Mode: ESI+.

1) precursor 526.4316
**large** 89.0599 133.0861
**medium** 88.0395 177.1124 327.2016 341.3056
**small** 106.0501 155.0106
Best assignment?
C27H60NO8+; most likely C27H56O8 as [M+NH4]+. No structure assigned. tR 442 s.
Ranked candidates for C27H56O8 [M+NH4]+: 0.19 CCCCCCCCCCCCCOCCOCCOCCOCCOCCOCCOCCO; 0.10 CCCCCCCCCCCC(C)OCCOCCOCCOCCOCCOCCOCCO (in silico); 0.71 other
Peaks: 327.2016 C14H31O8+

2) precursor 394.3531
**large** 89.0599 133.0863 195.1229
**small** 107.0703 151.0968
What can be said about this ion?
C21H48NO5+; most likely C21H44O5 as [M+NH4]+. No structure assigned. tR 446 s.
Ranked candidates for C21H44O5 [M+NH4]+: 0.13 2-[2-[2-(2-tridecoxyethoxy)ethoxy]ethoxy]ethanol, CCCCCCCCCCCCCOCCOCCOCCOCCO; 0.06 2-[2-[2-(2-tridecan-7-yloxyethoxy)ethoxy]ethoxy]ethanol, CCCCCCC(CCCCCC)OCCOCCOCCOCCO; 0.04 CCCCCCCCCCCC(C)OCCOCCOCCOCCO (in silico); 0.77 other
Peaks: 107.0703 C4H11O3+; 151.0968 C6H15O4+; 195.1229 C8H19O5+

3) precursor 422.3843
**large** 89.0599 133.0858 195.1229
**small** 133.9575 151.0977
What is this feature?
C23H52NO5+; most likely C23H48O5 as [M+NH4]+. No structure assigned. tR 447 s.
Ranked candidates for C23H48O5 [M+NH4]+: 0.48 2-[2-[2-(2-pentadecoxyethoxy)ethoxy]ethoxy]ethanol, CCCCCCCCCCCCCCCOCCOCCOCCOCCO; 0.52 other
Peaks: 195.1229 C8H19O5+

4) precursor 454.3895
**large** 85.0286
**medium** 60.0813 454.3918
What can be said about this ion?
Composition C27H52NO4+; not identified further. Likely class: Fatty Acyls. tR 449 s.
Peaks: 60.0813 C3H10N+; 85.0286 C4H5O2+; 454.3918 C27H52NO4+ (precursor)

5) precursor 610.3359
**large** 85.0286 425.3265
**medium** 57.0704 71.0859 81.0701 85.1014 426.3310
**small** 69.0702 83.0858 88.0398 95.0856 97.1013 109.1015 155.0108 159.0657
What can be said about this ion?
Composition C28H53NO11P+; not identified further. tR 451 s.
Peaks: 57.0704 C4H9+; 69.0702 C5H9+; 71.0859 C5H11+; 81.0701 C6H9+; 83.0858 C6H11+; 85.0286 C4H5O2+; 85.1014 C6H13+; 88.0398 C3H6NO2+; 95.0856 C7H11+; 97.1013 C7H13+; 109.1015 C8H13+; 155.0108 C3H8O5P+; 159.0657 C7H11O4+; 425.3265 C25H45O5+

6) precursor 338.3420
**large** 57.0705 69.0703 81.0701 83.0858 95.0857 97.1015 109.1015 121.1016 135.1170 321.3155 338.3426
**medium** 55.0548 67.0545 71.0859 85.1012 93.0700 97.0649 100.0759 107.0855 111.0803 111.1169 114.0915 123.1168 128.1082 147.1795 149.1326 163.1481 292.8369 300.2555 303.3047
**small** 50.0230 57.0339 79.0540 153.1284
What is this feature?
FA 22:1 amide, C22H43NO, [M+H]+ (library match). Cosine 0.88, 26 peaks. tR 457 s.
Peaks: 55.0548 C4H7+; 57.0339 C3H5O+; 57.0705 C4H9+; 67.0545 C5H7+; 69.0703 C5H9+; 71.0859 C5H11+; 81.0701 C6H9+; 83.0858 C6H11+; 85.1012 C6H13+; 93.0700 C7H9+; 95.0857 C7H11+; 97.0649 C6H9O+; 97.1015 C7H13+; 100.0759 C5H10NO+; 107.0855 C8H11+; 109.1015 C8H13+; 111.0803 C7H11O+; 111.1169 C8H15+; 114.0915 C6H12NO+; 121.1016 C9H13+; 123.1168 C9H15+; 135.1170 C10H15+; 149.1326 C11H17+; 153.1284 C10H17O+; 163.1481 C12H19+; 338.3426 C22H44NO+ (precursor)

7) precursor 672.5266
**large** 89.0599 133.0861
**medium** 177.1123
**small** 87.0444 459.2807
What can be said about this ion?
C34H74NO11+; most likely C34H70O11 as [M+NH4]+. No structure assigned. Likely class: Organooxygen compounds. tR 459 s.
Ranked candidates for C34H70O11 [M+NH4]+: 0.28 CCCCCCCCCCCCCCOCCOCCOCCOCCOCCOCCOCCOCCOCCOCCO; 0.05 CCCCCCCCCCCCC(C)OCCOCCOCCOCCOCCOCCOCCOCCOCCOCCO (in silico); 0.67 other
Peaks: 87.0444 C4H7O2+; 89.0599 C4H9O2+; 133.0861 C6H13O3+; 177.1123 C8H17O4+; 459.2807 C20H43O11+

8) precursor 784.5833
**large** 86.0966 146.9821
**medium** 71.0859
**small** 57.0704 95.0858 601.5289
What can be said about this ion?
C42H84NNaO8P+; most likely C42H84NO8P as [M+Na]+. No structure assigned. Likely class: Glycerophospholipids. tR 463 s.
Peaks: 57.0704 C4H9+; 71.0859 C5H11+; 86.0966 C5H12N+; 95.0858 C7H11+; 146.9821 C2H5NaO4P+

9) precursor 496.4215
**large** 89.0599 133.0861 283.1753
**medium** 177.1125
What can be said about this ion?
C26H58NO7+; most likely C26H54O7 as [M+NH4]+. No structure assigned. tR 466 s.
Ranked candidates for C26H54O7 [M+NH4]+: 0.30 3,6,9,12,15,18-Hexaoxadotriacontan-1-ol, CCCCCCCCCCCCCCOCCOCCOCCOCCOCCOCCO; 0.07 CCCCCCCCCCCCC(C)OCCOCCOCCOCCOCCOCCO (in silico); 0.63 other
Peaks: 283.1753 C12H27O7+

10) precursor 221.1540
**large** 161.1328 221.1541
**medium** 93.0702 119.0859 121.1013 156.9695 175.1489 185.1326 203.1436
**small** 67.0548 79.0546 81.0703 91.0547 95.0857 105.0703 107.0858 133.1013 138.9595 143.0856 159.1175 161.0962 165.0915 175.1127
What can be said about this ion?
Composition C14H21O2+; not identified further. tR 467 s.
Peaks: 67.0548 C5H7+; 79.0546 C6H7+; 81.0703 C6H9+; 91.0547 C7H7+; 93.0702 C7H9+; 95.0857 C7H11+; 105.0703 C8H9+; 107.0858 C8H11+; 119.0859 C9H11+; 121.1013 C9H13+; 133.1013 C10H13+ (loss of C4H8O2); 143.0856 C11H11+ (loss of C3H10O2); 159.1175 C12H15+ (loss of C2H6O2); 161.0962 C11H13O+ (loss of C3H8O); 161.1328 C12H17+ (loss of C2H4O2); 165.0915 C10H13O2+ (loss of C4H8); 175.1127 C12H15O+ (loss of C2H6O); 175.1489 C13H19+ (loss of CH2O2); 185.1326 C14H17+ (loss of 2 H2O); 203.1436 C14H19O+ (loss of H2O); 221.1541 C14H21O2+ (precursor)

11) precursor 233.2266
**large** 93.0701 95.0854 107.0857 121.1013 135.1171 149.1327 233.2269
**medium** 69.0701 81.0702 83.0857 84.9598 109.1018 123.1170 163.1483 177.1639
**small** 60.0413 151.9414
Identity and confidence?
Composition C17H29+; not identified further. tR 475 s.
Peaks: 69.0701 C5H9+; 81.0702 C6H9+; 83.0857 C6H11+; 93.0701 C7H9+; 95.0854 C7H11+; 107.0857 C8H11+; 109.1018 C8H13+; 121.1013 C9H13+; 123.1170 C9H15+; 135.1171 C10H15+ (loss of C7H14); 149.1327 C11H17+ (loss of C6H12); 163.1483 C12H19+ (loss of C5H10); 177.1639 C13H21+ (loss of C4H8); 233.2269 C17H29+ (precursor)

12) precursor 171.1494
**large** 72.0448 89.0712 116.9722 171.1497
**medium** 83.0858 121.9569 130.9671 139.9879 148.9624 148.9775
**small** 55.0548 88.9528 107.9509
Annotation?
C9H19N2O+; most likely C9H18N2O as [M+H]+. No structure assigned. tR 476 s.
Ranked candidates for C9H18N2O [M+H]+: 0.34 3-Cyclohexyl-1,1-dimethylurea, CN(C)C(=O)NC1CCCCC1; 0.04 1-Cyclohexyl-3-ethylurea, CCNC(=O)NC1CCCCC1; 0.62 other
Peaks: 55.0548 C4H7+; 72.0448 C3H6NO+ (loss of C6H13N); 83.0858 C6H11+ (loss of C3H8N2O); 89.0712 C3H9N2O+ (loss of C6H10); 171.1497 C9H19N2O+ (precursor)

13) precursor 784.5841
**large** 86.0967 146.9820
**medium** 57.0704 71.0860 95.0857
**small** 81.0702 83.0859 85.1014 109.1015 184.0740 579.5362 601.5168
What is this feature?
Lipid PC 34:0 (C42H84NO8P, [M+Na]+), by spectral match. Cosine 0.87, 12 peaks. tR 493 s.
Peaks: 71.0860 C5H11+; 81.0702 C6H9+; 83.0859 C6H11+; 85.1014 C6H13+; 86.0967 C5H12N+; 95.0857 C7H11+; 109.1015 C8H13+; 146.9820 C2H5NaO4P+; 579.5362 C37H71O4+; 601.5168 C37H70NaO4+

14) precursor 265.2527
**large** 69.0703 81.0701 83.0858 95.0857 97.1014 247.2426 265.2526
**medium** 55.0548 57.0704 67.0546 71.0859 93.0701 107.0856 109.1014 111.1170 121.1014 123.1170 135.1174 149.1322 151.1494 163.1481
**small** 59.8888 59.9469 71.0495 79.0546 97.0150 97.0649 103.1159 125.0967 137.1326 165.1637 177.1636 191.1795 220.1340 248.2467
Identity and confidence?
C18H34O2, seen as [M+H-H2O]+: FA 18:1. Double-bond position and branching are not determined. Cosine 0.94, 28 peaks. tR 502 s.
Peaks: 55.0548 C4H7+; 57.0704 C4H9+; 67.0546 C5H7+; 69.0703 C5H9+; 71.0495 C4H7O+; 71.0859 C5H11+; 79.0546 C6H7+; 81.0701 C6H9+; 83.0858 C6H11+; 93.0701 C7H9+; 95.0857 C7H11+; 97.0649 C6H9O+; 97.1014 C7H13+; 107.0856 C8H11+; 109.1014 C8H13+; 111.1170 C8H15+; 121.1014 C9H13+; 123.1170 C9H15+; 125.0967 C8H13O+; 135.1174 C10H15+; 137.1326 C10H17+; 149.1322 C11H17+; 163.1481 C12H19+; 165.1637 C12H21+; 177.1636 C13H21+ (loss of C5H12O); 191.1795 C14H23+ (loss of C4H10O); 247.2426 C18H31+ (loss of H2O); 265.2526 C18H33O+ (precursor)

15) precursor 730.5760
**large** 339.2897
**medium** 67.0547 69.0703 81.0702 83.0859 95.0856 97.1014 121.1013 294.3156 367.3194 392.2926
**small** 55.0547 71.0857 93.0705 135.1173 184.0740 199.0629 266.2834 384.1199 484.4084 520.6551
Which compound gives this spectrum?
Composition C41H81NO7P+; not identified further. tR 511 s.
Peaks: 55.0547 C4H7+; 67.0547 C5H7+; 69.0703 C5H9+; 71.0857 C5H11+; 81.0702 C6H9+; 83.0859 C6H11+; 93.0705 C7H9+; 95.0856 C7H11+; 97.1014 C7H13+; 121.1013 C9H13+; 135.1173 C10H15+; 184.0740 C5H15NO4P+; 294.3156 C20H40N+; 339.2897 C21H39O3+; 392.2926 C20H43NO4P+

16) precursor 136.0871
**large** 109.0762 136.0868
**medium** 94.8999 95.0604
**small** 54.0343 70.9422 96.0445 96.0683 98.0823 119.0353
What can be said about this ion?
Composition C7H10N3+; not identified further. tR 512 s.
Peaks: 54.0343 C3H4N+ (loss of C4H6N2); 95.0604 C5H7N2+ (loss of C2H3N); 109.0762 C6H9N2+ (loss of HCN); 136.0868 C7H10N3+ (precursor)

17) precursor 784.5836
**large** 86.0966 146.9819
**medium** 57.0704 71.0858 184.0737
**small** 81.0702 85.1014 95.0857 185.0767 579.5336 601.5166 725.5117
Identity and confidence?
[M+Na]+ of C42H84NO8P. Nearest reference: PC 34:0; the fit is partial. Only the total of carbons and double bonds is known. tR 523 s.
Peaks: 71.0858 C5H11+; 81.0702 C6H9+; 85.1014 C6H13+; 86.0966 C5H12N+; 95.0857 C7H11+; 146.9819 C2H5NaO4P+; 601.5166 C37H70NaO4+; 725.5117 C39H75NaO8P+ (loss of C3H9N)

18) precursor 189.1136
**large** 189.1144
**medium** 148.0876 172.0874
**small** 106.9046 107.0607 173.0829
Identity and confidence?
Composition C10H13N4+; not identified further. tR 536 s.
Peaks: 107.0607 C6H7N2+ (loss of C4H6N2); 148.0876 C8H10N3+ (loss of C2H3N); 172.0874 C10H10N3+ (loss of NH3); 173.0829 C9H9N4+ (loss of CH4); 189.1144 C10H13N4+ (precursor)

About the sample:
Sample origin: Mus musculus
Instrument: Q Exactive
Preparation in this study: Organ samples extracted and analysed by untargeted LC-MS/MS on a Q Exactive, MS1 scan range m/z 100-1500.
Sex: female
Material: brain
Project: ABX 3D Mouse Plates 22-28
